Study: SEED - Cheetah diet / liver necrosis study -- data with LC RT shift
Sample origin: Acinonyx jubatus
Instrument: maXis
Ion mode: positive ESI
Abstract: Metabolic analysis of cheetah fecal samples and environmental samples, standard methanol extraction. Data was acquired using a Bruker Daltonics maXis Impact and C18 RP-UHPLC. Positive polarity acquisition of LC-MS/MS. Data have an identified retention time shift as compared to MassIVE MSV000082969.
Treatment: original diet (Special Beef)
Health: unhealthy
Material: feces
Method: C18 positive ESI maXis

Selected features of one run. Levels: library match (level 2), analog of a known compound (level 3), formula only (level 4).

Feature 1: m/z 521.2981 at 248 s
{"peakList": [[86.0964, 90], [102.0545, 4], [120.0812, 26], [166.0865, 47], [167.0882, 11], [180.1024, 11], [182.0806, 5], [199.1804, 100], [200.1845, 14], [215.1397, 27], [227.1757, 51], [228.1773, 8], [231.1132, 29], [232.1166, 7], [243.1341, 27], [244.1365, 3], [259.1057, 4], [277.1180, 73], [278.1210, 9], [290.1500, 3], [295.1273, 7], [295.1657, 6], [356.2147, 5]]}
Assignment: C26H41N4O7+; most likely C26H40N4O7 as [M+H]+. No structure assigned.
Peaks: 86.0964: C5H12N+; 120.0812: C8H10N+; 166.0865: C9H12NO2+; 180.1024: C10H14NO2+; 182.0806: C9H12NO3+; 199.1804: C11H23N2O+; 215.1397: C10H19N2O3+; 227.1757: C12H23N2O2+; 231.1132: C13H15N2O2+; 243.1341: C11H19N2O4+; 277.1180: C14H17N2O4+; 295.1657: C15H23N2O4+
Possible structures for C26H40N4O7 [M+H]+ (probability): CCC(C)C(N)C(=O)NC(C(=O)NC(CCC(=O)O)C(=O)NC(Cc1ccccc1)C(=O)O)C(C)CC (in silico) (11%); CCC(C)C(N)C(=O)NC(CC(C)C)C(=O)NC(CCC(=O)O)C(=O)NC(Cc1ccccc1)C(=O)O (in silico) (4%); CCC(C)C(NC(=O)C(N)CC(C)C)C(=O)NC(CCC(=O)O)C(=O)NC(Cc1ccccc1)C(=O)O (in silico) (4%); something else (81%)

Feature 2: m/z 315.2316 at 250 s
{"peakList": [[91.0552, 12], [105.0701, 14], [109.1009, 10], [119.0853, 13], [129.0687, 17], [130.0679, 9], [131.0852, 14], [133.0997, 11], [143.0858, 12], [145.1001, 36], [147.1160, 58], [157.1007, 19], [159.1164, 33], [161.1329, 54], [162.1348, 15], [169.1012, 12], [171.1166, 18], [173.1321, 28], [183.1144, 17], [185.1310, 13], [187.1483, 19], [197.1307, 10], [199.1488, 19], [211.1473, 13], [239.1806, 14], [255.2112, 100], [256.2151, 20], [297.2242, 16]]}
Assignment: The ion is C21H31O2+. Class: Steroids and steroid derivatives.
Peaks: 91.0552: C7H7+; 105.0701: C8H9+; 109.1009: C8H13+; 119.0853: C9H11+ (loss of C12H20O2); 131.0852: C10H11+ (loss of C11H20O2); 143.0858: C11H11+ (loss of C10H20O2); 147.1160: C11H15+ (loss of C10H16O2); 157.1007: C12H13+ (loss of C9H18O2); 159.1164: C12H15+ (loss of C9H16O2); 161.1329: C12H17+ (loss of C9H14O2); 169.1012: C13H13+ (loss of C8H18O2); 171.1166: C13H15+ (loss of C8H16O2); 173.1321: C13H17+ (loss of C8H14O2); 187.1483: C14H19+ (loss of C7H12O2); 199.1488: C15H19+ (loss of C6H12O2); 211.1473: C16H19+ (loss of C5H12O2); 255.2112: C19H27+ (loss of C2H4O2)
Possible structures (probability): 17alpha-hydroxypregnenolone, CC(=O)C1(O)CCC2C3CC=C4CC(O)CCC4(C)C3CCC21C as [M+H-H2O]+ (30%); 5beta-pregn-11-ene-3,20-dione, CC(=O)C1CCC2C3CCC4CC(=O)CCC4(C)C3C=CC12C as [M+H]+ (10%); something else (60%)

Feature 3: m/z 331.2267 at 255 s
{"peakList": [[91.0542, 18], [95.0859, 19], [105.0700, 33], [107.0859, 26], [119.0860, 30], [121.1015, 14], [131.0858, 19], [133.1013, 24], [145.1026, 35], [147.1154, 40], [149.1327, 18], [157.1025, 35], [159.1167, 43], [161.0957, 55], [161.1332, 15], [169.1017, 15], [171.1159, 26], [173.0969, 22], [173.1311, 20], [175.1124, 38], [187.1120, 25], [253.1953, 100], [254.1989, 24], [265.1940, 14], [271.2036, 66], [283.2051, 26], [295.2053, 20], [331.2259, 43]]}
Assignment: The ion is C21H31O3+.
Peaks: 91.0542: C7H7+; 95.0859: C7H11+; 105.0700: C8H9+; 107.0859: C8H11+; 119.0860: C9H11+; 121.1015: C9H13+; 131.0858: C10H11+; 133.1013: C10H13+ (loss of C11H18O3); 149.1327: C11H17+ (loss of C10H14O3); 159.1167: C12H15+ (loss of C9H16O3); 161.0957: C11H13O+ (loss of C10H18O2); 161.1332: C12H17+ (loss of C9H14O3); 169.1017: C13H13+ (loss of C8H18O3); 171.1159: C13H15+ (loss of C8H16O3); 173.0969: C12H13O+ (loss of C9H18O2); 175.1124: C12H15O+ (loss of C9H16O2); 187.1120: C13H15O+ (loss of C8H16O2); 253.1953: C19H25+ (loss of C2H6O3); 283.2051: C20H27O+ (loss of CH4O2); 295.2053: C21H27O+ (loss of 2 H2O); 331.2259: C21H31O3+ precursor
Possible structures for C21H30O3 [M+H]+ (probability): CC(=O)OC1CCC2(C)C(CCC3C4=CCC(=O)C4(C)CCC32)C1 (11%); CC(=O)OC1CCC2(C)C(CCC3C4=CC(=O)CC4(C)CCC32)C1 (7%); CC(=O)OC1CCC2(C)C(CCC3C4CCC(=O)C(C)=C4CC32)C1 (5%); CC(=O)OC1CCC2(C)C3=CC(=O)C4(C)CCCC4C3CCC2C1 (4%); something else (73%)

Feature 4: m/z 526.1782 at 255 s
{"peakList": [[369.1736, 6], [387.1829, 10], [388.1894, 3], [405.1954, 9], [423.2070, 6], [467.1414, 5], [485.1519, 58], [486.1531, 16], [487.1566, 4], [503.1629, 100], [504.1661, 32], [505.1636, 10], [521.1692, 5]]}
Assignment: Not annotated.

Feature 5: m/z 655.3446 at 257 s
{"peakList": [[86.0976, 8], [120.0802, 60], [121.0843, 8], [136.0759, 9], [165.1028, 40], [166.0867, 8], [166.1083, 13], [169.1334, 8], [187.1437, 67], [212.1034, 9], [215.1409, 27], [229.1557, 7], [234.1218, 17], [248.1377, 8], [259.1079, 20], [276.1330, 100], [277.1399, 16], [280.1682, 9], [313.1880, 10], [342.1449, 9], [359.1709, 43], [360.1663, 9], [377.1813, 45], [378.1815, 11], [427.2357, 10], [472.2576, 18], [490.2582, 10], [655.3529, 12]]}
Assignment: C33H47N6O8+; most likely C33H46N6O8 as [M+H]+. No structure assigned. Class: Carboxylic acids and derivatives.
Peaks: 120.0802: C8H10N+; 136.0759: C8H10NO+; 165.1028: C9H13N2O+; 166.0867: C9H12NO2+; 169.1334: C9H17N2O+; 187.1437: C9H19N2O2+; 212.1034: C9H14N3O3+; 215.1409: C13H17N3+•; 259.1079: C14H15N2O3+; 276.1330: C12H16N6O2+•; 313.1880: C14H25N4O4+; 342.1449: C18H20N3O4+; 377.1813: C18H25N4O5+; 378.1815: C22H24N3O3+; 490.2582: C30H36NO5+ (loss of C3H11N5O3); 655.3529: C33H47N6O8+ precursor
Possible structures for C33H46N6O8 [M+H]+ (probability): CCC(C)C(NC(=O)C(NC(=O)C(CCC(N)=O)NC(=O)C(N)Cc1ccccc1)C(C)O)C(=O)NC(Cc1ccccc1)C(=O)O (in silico) (13%); CC(C)CC(NC(=O)C(NC(=O)C(CCC(N)=O)NC(=O)C(N)Cc1ccccc1)C(C)O)C(=O)NC(Cc1ccccc1)C(=O)O (in silico) (8%); something else (79%)

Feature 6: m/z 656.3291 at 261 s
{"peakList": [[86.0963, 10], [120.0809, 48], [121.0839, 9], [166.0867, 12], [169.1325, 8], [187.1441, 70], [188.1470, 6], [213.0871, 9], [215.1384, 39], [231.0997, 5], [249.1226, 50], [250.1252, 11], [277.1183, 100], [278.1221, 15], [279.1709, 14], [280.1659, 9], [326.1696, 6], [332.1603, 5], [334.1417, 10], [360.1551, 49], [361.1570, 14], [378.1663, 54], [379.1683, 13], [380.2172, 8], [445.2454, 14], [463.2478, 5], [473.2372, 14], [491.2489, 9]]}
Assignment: C33H46N5O9+; most likely C33H45N5O9 as [M+H]+. No structure assigned. Class: Carboxylic acids and derivatives.
Peaks: 86.0963: C5H12N+; 120.0809: C8H10N+; 166.0867: C9H12NO2+; 187.1441: C9H19N2O2+; 213.0871: C9H13N2O4+; 215.1384: C10H19N2O3+; 249.1226: C13H17N2O3+; 277.1183: C14H17N2O4+; 279.1709: C15H23N2O3+; 280.1659: C14H22N3O3+; 332.1603: C17H22N3O4+; 360.1551: C18H22N3O5+; 378.1663: C18H24N3O6+; 380.2172: C19H30N3O5+; 445.2454: C23H33N4O5+; 473.2372: C21H35N3O9+•; 491.2489: C24H35N4O7+ (loss of C9H11NO2)
Possible structures for C33H45N5O9 [M+H]+ (probability): CCC(C)C(NC(=O)C(NC(=O)C(CCC(=O)O)NC(=O)C(N)Cc1ccccc1)C(C)O)C(=O)NC(Cc1ccccc1)C(=O)O (in silico) (12%); CC(C)CC(NC(=O)C(NC(=O)C(CCC(=O)O)NC(=O)C(N)Cc1ccccc1)C(C)O)C(=O)NC(Cc1ccccc1)C(=O)O (in silico) (7%); something else (81%)

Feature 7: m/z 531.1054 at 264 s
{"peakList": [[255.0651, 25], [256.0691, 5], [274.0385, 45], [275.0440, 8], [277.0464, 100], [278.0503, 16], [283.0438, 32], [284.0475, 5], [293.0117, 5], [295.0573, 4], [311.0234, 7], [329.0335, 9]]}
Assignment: The ion is C30H20NaO8+.
Peaks: 255.0651: C15H11O4+; 277.0464: C15H10NaO4+

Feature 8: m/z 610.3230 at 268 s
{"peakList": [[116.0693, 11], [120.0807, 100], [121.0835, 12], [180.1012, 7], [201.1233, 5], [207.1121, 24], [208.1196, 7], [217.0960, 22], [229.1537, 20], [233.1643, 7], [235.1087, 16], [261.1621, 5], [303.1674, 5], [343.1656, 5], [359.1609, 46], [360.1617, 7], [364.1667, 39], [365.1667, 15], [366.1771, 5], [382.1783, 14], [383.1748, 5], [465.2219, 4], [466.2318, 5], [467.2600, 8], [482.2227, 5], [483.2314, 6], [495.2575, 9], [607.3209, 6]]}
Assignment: C32H44N5O7+; most likely C32H43N5O7 as [M+H]+. No structure assigned. Class: Polypeptides.
Peaks: 120.0807: C8H10N+; 180.1012: C10H14NO2+; 201.1233: C9H17N2O3+; 207.1121: C11H15N2O2+; 208.1196: C9H14N5O+; 217.0960: C10H11N5O+•; 233.1643: C14H21N2O+; 235.1087: C12H15N2O3+; 343.1656: C19H23N2O4+; 359.1609: C19H23N2O5+; 366.1771: C16H24N5O5+; 382.1783: C23H26O5+•
Possible structures for C32H43N5O7 [M+H]+ (probability): CC(C)CC(NC(=O)C(Cc1ccccc1)NC(=O)C(CO)NC(=O)C(N)Cc1ccccc1)C(=O)N1CCCC1C(=O)O (in silico) (14%); CCC(C)C(NC(=O)C(Cc1ccccc1)NC(=O)C(CO)NC(=O)C(N)Cc1ccccc1)C(=O)N1CCCC1C(=O)O (in silico) (10%); something else (76%)

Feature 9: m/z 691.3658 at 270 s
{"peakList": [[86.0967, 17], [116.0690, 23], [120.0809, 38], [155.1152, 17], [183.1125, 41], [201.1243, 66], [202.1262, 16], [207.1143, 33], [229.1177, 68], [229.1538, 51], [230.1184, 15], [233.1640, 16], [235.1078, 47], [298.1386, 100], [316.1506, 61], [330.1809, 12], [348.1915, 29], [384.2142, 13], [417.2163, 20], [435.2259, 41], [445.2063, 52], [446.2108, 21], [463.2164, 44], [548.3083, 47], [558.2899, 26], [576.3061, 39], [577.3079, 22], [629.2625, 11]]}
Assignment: C33H51N6O10+; most likely C33H50N6O10 as [M+H]+. No structure assigned. Class: Polypeptides.
Peaks: 86.0967: C5H12N+; 120.0809: C8H10N+; 183.1125: C9H15N2O2+; 201.1243: C9H17N2O3+; 229.1177: C10H17N2O4+; 233.1640: C14H21N2O+; 235.1078: C12H15N2O3+; 298.1386: C11H18N6O4+•; 316.1506: C13H22N3O6+; 330.1809: C18H24N3O3+; 348.1915: C18H26N3O4+; 445.2063: C21H33O10+; 548.3083: C27H42N5O7+ (loss of C6H9NO3); 558.2899: C25H42N4O10+•
Possible structures for C33H50N6O10 [M+H]+ (probability): CCC(C)C(NC(=O)C(Cc1ccccc1)NC(=O)C(CO)NC(=O)C(CC(C)C)NC(=O)C(N)CC(=O)O)C(=O)N1CCCC1C(=O)O (in silico) (7%); CCC(C)C(NC(=O)C(N)CC(=O)O)C(=O)NC(CO)C(=O)NC(Cc1ccccc1)C(=O)NC(C(=O)N1CCCC1C(=O)O)C(C)CC (in silico) (4%); something else (89%)

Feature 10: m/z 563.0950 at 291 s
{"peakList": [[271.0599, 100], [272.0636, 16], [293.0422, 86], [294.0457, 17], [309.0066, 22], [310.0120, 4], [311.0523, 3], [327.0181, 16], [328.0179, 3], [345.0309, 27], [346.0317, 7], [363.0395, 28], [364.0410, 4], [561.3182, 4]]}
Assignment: The ion is C30H20NaO10+. Class: Isoflavonoids.
Peaks: 271.0599: C15H11O5+; 293.0422: C15H10NaO5+

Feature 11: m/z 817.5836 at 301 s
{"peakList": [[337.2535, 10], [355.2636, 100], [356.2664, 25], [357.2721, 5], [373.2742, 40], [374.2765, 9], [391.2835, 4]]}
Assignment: The ion is C48H81O10+. Class: Steroids and steroid derivatives.
Peaks: 337.2535: C24H33O+; 355.2636: C24H35O2+; 373.2742: C24H37O3+
Possible structures for C24H40O5 [2M+H]+ (probability): cholic acid, CC(CCC(=O)O)C1CCC2C3C(O)CC4CC(O)CCC4(C)C3CC(O)C12C (30%); something else (70%)

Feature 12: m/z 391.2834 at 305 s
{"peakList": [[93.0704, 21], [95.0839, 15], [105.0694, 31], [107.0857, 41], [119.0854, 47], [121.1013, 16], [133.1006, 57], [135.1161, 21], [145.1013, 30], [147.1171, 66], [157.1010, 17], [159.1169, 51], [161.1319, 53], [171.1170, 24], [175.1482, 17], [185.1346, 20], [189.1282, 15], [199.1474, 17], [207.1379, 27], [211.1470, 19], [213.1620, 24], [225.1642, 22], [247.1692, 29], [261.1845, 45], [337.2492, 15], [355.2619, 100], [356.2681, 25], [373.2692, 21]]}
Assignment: C24H39O4+; most likely C24H38O4 as [M+H]+. No structure assigned.
Peaks: 93.0704: C7H9+; 105.0694: C8H9+; 107.0857: C8H11+; 119.0854: C9H11+; 121.1013: C9H13+; 133.1006: C10H13+; 135.1161: C10H15+; 145.1013: C11H13+; 147.1171: C11H15+; 157.1010: C12H13+; 159.1169: C12H15+; 161.1319: C12H17+; 171.1170: C13H15+; 175.1482: C13H19+; 189.1282: C13H17O+; 199.1474: C15H19+ (loss of C9H20O4); 207.1379: C13H19O2+ (loss of C11H20O2); 247.1692: C16H23O2+ (loss of C8H16O2); 261.1845: C17H25O2+ (loss of C7H14O2); 355.2619: C24H35O2+ (loss of 2 H2O)
Possible structures (probability): CC(CCC(=O)O)C1CCC2C3CC(=O)C4CC(O)CCC4(C)C3CCC12C as [M+H]+ (16%); 3beta,7beta-Dihydroxychol-5-en-24-oic Acid, CC(CCC(=O)O)C1CCC2C3C(O)C=C4CC(O)CCC4(C)C3CCC12C as [M+H]+ (6%); Muricholic acid, CC(CCC(=O)O)C1CCC2C3C(O)C(O)C4CC(O)CCC4(C)C3CCC12C as [M+H-H2O]+ (4%); 12alpha-hydroxy-3-oxo-5beta-cholan-24-oate, CC(CCC(=O)O)C1CCC2C3CCC4CC(=O)CCC4(C)C3CC(O)C12C as [M+H]+ (4%); something else (70%)

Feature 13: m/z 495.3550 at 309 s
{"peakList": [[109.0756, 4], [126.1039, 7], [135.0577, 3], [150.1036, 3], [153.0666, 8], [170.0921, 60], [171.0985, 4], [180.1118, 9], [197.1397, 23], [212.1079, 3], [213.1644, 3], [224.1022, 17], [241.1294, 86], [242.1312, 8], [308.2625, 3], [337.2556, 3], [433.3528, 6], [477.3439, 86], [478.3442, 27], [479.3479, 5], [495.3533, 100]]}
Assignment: C26H47N4O5+; most likely C26H46N4O5 as [M+H]+. No structure assigned.
Peaks: 109.0756: C6H9N2+; 153.0666: C7H9N2O2+; 170.0921: C7H12N3O2+; 197.1397: C9H17N4O+; 224.1022: C10H14N3O3+; 241.1294: C10H17N4O3+; 433.3528: C25H45N4O2+ (loss of CH2O3); 477.3439: C26H45N4O4+ (loss of H2O); 495.3533: C26H47N4O5+ precursor
Possible structures for C26H46N4O5 [M+H]+ (probability): CCCCCCCCCCCCCC(O)CC(=O)NCCC(=O)NC(Cc1cncn1C)C(=O)O (in silico) (6%); Cn1cncc1CC(NC(=O)CCNC(=O)CCCCCCCCCCCCCCCO)C(=O)O (in silico) (4%); something else (90%)

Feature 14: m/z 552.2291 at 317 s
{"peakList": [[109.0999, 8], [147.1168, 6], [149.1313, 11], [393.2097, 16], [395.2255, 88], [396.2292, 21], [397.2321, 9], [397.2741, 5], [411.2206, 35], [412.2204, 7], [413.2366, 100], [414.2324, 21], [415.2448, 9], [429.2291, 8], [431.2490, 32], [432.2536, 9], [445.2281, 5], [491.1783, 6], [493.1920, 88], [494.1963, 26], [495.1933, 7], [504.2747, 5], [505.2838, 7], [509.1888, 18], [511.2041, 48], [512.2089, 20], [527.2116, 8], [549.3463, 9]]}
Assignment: No annotation.

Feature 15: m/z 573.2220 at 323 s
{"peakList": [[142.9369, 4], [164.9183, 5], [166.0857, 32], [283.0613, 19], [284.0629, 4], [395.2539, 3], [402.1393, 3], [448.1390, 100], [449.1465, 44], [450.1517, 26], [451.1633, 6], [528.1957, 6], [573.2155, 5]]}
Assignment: Unknown.

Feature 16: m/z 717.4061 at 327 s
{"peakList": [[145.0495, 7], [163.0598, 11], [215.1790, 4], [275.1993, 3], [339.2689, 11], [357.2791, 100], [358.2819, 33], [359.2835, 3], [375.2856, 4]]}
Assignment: The ion is C36H61O14+. Class: Steroids and steroid derivatives.
Peaks: 145.0495: C6H9O4+; 163.0598: C6H11O5+; 339.2689: C24H35O+; 357.2791: C24H37O2+

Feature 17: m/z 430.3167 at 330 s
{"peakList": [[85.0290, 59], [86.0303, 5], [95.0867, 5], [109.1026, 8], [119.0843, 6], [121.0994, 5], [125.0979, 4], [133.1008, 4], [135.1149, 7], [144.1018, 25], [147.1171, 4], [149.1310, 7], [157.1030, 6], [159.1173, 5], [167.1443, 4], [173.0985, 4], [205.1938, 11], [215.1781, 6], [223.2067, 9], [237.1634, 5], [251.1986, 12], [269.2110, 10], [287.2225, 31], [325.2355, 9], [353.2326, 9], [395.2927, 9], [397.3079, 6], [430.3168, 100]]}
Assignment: CAR 16:1;O2, C23H43NO6, [M+H]+; acylcarnitine by its class-specific fragments.
Peaks: 85.0290: C4H5O2+; 133.1008: C10H13+; 144.1018: C7H14NO2+; 147.1171: C11H15+; 159.1173: C12H15+; 269.2110: C16H29O3+ (loss of C7H15NO3); 287.2225: C16H31O4+ (loss of C7H13NO2); 353.2326: C20H33O5+ (loss of C3H11NO); 430.3168: C23H44NO6+ precursor

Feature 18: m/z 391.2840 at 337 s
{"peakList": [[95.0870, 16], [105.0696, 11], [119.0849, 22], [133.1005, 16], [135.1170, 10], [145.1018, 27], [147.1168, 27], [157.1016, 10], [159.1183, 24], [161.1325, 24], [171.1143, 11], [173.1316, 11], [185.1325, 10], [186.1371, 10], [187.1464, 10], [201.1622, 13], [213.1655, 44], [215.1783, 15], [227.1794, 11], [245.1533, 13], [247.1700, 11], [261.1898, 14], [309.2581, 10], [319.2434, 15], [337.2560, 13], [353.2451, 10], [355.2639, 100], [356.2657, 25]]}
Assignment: cholic acid, C24H40O5, [M+H-H2O]+, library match (level 2). SMILES O=C(O)CCC(C)C1CCC2C3C(O)CC4CC(O)CCC4(C)C3CC(O)C12C.
Peaks: 105.0696: C8H9+; 119.0849: C9H11+; 133.1005: C10H13+; 135.1170: C10H15+; 145.1018: C11H13+; 147.1168: C11H15+; 157.1016: C12H13+; 161.1325: C12H17+; 173.1316: C13H17+; 185.1325: C14H17+; 227.1794: C17H23+ (loss of C7H16O4); 245.1533: C16H21O2+ (loss of C8H18O2); 247.1700: C16H23O2+ (loss of C8H16O2); 309.2581: C23H33+ (loss of CH6O4); 355.2639: C24H35O2+ (loss of 2 H2O)

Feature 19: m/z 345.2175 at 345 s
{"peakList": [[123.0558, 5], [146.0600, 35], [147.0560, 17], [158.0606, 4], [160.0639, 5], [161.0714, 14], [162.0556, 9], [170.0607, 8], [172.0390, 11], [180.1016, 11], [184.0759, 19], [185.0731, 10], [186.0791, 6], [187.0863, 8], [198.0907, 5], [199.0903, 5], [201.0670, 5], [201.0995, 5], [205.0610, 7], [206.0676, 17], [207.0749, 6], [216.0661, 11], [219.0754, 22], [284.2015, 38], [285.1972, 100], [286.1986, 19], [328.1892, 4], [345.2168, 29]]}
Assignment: C20H29N2O3+; most likely C20H28N2O3 as [M+H]+. No structure assigned.
Peaks: 123.0558: C6H7N2O+; 146.0600: C9H8NO+ (loss of C11H21NO2); 147.0560: C8H7N2O+ (loss of C12H22O2); 161.0714: C9H9N2O+ (loss of C11H20O2); 162.0556: C9H8NO2+ (loss of C11H21NO); 170.0607: C11H8NO+ (loss of C9H21NO2); 172.0390: C10H6NO2+ (loss of C10H23NO); 180.1016: C10H14NO2+ (loss of C10H15NO); 184.0759: C12H10NO+ (loss of C8H19NO2); 187.0863: C11H11N2O+ (loss of C9H18O2); 198.0907: C13H12NO+ (loss of C7H17NO2); 205.0610: C10H9N2O3+ (loss of C10H20); 206.0676: C10H10N2O3+•; 216.0661: C12H10NO3+ (loss of C8H19N); 284.2015: C19H26NO+ (loss of CH3NO2); 285.1972: C18H25N2O+ (loss of C2H4O2); 345.2168: C20H29N2O3+ precursor

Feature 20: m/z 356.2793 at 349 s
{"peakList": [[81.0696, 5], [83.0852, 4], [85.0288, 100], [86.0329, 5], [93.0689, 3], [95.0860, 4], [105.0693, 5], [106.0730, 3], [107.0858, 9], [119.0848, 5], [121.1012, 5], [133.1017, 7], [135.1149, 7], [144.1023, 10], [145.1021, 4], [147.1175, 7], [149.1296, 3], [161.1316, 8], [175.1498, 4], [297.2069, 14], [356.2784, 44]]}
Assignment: CAR 13:1, C20H37NO4, [M+H]+; acylcarnitine by its class-specific fragments.
Peaks: 81.0696: C6H9+; 85.0288: C4H5O2+; 95.0860: C7H11+; 105.0693: C8H9+; 107.0858: C8H11+; 119.0848: C9H11+; 121.1012: C9H13+; 133.1017: C10H13+; 144.1023: C7H14NO2+; 145.1021: C11H13+; 147.1175: C11H15+; 161.1316: C12H17+ (loss of C8H21NO4); 297.2069: C17H29O4+ (loss of C3H9N); 356.2784: C20H38NO4+ precursor

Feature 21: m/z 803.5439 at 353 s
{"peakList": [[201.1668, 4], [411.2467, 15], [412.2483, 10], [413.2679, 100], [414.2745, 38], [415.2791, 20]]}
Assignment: The ion is C48H76NaO8+. Class: Steroids and steroid derivatives.
Peaks: 413.2679: C26H37O4+; 414.2745: C24H39NaO4+•

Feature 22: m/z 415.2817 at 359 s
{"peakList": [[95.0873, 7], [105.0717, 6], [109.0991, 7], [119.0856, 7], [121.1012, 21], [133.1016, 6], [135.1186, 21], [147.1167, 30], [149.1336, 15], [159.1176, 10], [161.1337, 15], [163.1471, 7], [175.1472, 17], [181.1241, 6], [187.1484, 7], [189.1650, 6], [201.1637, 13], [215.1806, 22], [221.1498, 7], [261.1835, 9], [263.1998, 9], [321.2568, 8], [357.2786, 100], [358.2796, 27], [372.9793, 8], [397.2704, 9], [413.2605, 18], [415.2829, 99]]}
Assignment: The ion is C24H40NaO4+. Class: Steroids and steroid derivatives. Possibly formed in the source.
Peaks: 119.0856: C9H11+; 121.1012: C9H13+; 133.1016: C10H13+; 147.1167: C11H15+; 159.1176: C12H15+; 175.1472: C13H19+; 187.1484: C14H19+; 201.1637: C15H21+; 261.1835: C15H26NaO2+ (loss of C9H14O2); 263.1998: C17H27O2+ (loss of C7H13NaO2); 321.2568: C24H33+ (loss of H7NaO4); 357.2786: C24H37O2+ (loss of H3NaO2); 397.2704: C24H38NaO3+ (loss of H2O); 415.2829: C24H40NaO4+ precursor
